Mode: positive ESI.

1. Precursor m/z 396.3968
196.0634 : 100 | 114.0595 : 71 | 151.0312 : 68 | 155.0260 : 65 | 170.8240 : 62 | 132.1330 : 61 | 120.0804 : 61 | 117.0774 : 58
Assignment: No confident match or formula. Elutes at 12.6 min.

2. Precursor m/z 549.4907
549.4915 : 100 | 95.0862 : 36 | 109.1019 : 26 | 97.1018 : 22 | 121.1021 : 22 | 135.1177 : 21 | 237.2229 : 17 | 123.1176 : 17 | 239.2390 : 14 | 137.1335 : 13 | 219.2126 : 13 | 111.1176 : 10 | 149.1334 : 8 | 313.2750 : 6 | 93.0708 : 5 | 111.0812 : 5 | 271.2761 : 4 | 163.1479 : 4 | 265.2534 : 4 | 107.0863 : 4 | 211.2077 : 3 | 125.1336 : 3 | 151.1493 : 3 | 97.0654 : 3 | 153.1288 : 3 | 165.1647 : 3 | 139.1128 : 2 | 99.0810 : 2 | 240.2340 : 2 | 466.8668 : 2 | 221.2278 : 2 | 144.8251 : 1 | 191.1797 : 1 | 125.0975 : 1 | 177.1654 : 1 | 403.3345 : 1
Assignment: Composition C35H65O4+; not identified further. Likely class: Glycerolipids. Elutes at 15.6 min.
Annotated peaks: 93.0708 = C7H9+ | 95.0862 = C7H11+ | 97.0654 = C6H9O+ | 97.1018 = C7H13+ | 99.0810 = C6H11O+ | 107.0863 = C8H11+ | 109.1019 = C8H13+ | 111.0812 = C7H11O+ | 111.1176 = C8H15+ | 121.1021 = C9H13+ | 123.1176 = C9H15+ | 125.1336 = C9H17+ | 135.1177 = C10H15+ | 137.1335 = C10H17+ | 139.1128 = C9H15O+ | 149.1334 = C11H17+ | 151.1493 = C11H19+ | 153.1288 = C10H17O+ | 165.1647 = C12H21+ | 211.2077 = C14H27O+ | 219.2126 = C16H27+ | 221.2278 = C16H29+ | 237.2229 = C16H29O+ | 239.2390 = C16H31O+ | 265.2534 = C18H33O+ | 313.2750 = C19H37O3+ | 549.4915 = C35H65O4+ (precursor)

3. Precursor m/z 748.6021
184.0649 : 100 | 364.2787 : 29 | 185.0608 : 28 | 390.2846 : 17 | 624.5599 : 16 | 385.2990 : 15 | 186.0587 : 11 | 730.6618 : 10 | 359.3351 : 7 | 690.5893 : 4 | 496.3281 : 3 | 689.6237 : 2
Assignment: No annotation. Elutes at 19.5 min.

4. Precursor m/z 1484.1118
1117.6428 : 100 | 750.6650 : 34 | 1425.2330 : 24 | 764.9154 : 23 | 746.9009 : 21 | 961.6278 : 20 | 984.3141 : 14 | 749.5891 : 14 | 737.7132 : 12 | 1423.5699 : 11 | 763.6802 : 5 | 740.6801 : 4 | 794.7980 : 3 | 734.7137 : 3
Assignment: Unknown. Elutes at 20.5 min.

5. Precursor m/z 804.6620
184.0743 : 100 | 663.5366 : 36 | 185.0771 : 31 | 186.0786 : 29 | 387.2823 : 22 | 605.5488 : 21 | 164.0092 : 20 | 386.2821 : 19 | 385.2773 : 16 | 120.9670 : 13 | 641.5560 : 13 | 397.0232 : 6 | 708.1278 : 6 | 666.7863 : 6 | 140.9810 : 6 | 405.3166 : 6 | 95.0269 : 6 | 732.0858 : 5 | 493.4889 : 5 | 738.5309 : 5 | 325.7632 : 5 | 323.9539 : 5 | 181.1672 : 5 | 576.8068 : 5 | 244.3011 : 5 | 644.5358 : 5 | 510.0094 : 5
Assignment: No confident match or formula. Elutes at 21.7 min.

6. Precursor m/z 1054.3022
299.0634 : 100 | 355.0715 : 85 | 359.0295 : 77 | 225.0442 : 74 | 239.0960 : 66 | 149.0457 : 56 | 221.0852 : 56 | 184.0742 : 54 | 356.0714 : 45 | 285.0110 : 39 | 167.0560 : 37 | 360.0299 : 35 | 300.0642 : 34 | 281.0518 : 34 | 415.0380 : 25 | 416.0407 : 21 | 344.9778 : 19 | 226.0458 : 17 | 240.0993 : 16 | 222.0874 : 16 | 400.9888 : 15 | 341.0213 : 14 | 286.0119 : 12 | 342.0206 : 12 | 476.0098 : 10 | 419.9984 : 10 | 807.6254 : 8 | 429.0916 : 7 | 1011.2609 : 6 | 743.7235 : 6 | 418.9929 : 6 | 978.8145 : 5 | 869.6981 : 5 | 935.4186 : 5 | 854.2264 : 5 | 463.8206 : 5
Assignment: Not annotated. Elutes at 25.3 min.

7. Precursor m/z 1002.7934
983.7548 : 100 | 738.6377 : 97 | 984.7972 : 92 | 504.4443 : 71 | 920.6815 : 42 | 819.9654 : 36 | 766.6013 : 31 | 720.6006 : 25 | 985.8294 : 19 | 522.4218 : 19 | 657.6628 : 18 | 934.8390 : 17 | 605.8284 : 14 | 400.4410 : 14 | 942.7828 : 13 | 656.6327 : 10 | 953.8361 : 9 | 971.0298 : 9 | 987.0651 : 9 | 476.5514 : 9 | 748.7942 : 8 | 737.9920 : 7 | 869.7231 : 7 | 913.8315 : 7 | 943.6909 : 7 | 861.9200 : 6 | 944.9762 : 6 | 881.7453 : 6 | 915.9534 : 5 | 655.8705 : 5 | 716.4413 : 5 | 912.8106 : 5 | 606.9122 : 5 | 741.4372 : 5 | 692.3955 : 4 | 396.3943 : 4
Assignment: Unknown. Elutes at 25.6 min.

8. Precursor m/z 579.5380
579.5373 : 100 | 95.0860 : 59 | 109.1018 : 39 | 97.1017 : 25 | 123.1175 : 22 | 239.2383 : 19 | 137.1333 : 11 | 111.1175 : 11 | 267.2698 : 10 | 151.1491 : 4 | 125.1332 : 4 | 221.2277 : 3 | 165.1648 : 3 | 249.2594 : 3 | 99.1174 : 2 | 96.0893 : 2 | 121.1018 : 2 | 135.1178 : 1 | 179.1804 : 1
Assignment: Composition C37H71O4+; not identified further. Likely class: Glycerolipids. Elutes at 28.8 min.
Annotated peaks: 95.0860 = C7H11+ | 97.1017 = C7H13+ | 109.1018 = C8H13+ | 111.1175 = C8H15+ | 123.1175 = C9H15+ | 125.1332 = C9H17+ | 137.1333 = C10H17+ | 151.1491 = C11H19+ | 165.1648 = C12H21+ | 221.2277 = C16H29+ | 239.2383 = C16H31O+ | 249.2594 = C18H33+ | 267.2698 = C18H35O+ | 579.5373 = C37H71O4+ (precursor)

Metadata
Organism: Homo sapiens
Instrument: LTQ Orbitrap Velos
Run details: strain: HEK293T; time: 48 h; treatment: viral protein orf9b plasmid; material: cells
Data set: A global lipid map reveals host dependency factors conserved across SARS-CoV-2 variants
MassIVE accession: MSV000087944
